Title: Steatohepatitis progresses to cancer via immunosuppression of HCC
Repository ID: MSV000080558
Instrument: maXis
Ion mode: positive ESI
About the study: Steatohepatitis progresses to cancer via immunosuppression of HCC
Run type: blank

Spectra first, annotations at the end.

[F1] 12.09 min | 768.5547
> 25 %: 627.537 [C41H71O4+], 768.549 [precursor], 628.537, 184.074
5–25 %: 341.298, 765.482, 203.179 [C15H23+], 101.072, 597.481, 629.541, 766.578, 291.231 [C19H31O2+], 175.141, 310.316, 627.458, 362.243 [C18H37NO4P+], 628.470 [C35H67NO6P+]
≤ 5 %: 228.825, 110.070, 766.492, 198.087 [C6H17NO4P+], 342.303, 484.286, 284.806, 129.081, 161.133, 178.118, 102.076
[F2] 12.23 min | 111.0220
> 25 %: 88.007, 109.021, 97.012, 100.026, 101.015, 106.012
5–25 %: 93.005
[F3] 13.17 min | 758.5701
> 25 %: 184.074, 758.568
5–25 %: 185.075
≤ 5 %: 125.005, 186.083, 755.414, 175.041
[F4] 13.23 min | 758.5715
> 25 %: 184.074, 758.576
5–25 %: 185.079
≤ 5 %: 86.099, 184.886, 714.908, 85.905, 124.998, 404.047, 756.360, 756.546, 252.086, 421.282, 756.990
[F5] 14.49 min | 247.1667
> 25 %: 124.087 [C6H10N3+], 247.164 [precursor]
5–25 %: 206.150, 218.142 [C11H16N5+ (loss of CH3N)], 147.054, 127.998, 158.982, 229.133, 80.950, 189.113 [C10H13N4+ (loss of C2H6N2)]
≤ 5 %: 190.018
[F6] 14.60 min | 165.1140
> 25 %: 165.112 [precursor], 148.085 [C8H10N3+ (loss of NH3)], 124.088 [C6H10N3+ (loss of C2H3N)]
5–25 %: 120.980, 136.100, 146.956, 125.085, 133.090

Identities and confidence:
F1 (768.5547): Ion formula C43H79NO8P+; adduct and structure open.
F2 (111.0220): No annotation.
F3 (758.5701): phosphatidylcholine; PC 34:2; C42H80NO8P; [M+H]+. Sum composition; the individual chains are not resolved.
F4 (758.5715): Lipid: PC 34:2 (C42H80NO8P, [M+H]+). Sum composition; the individual chains are not resolved.
F5 (247.1667): Ion formula C12H19N6+; adduct and structure open.
F6 (165.1140): Ion formula C8H13N4+; adduct and structure open.
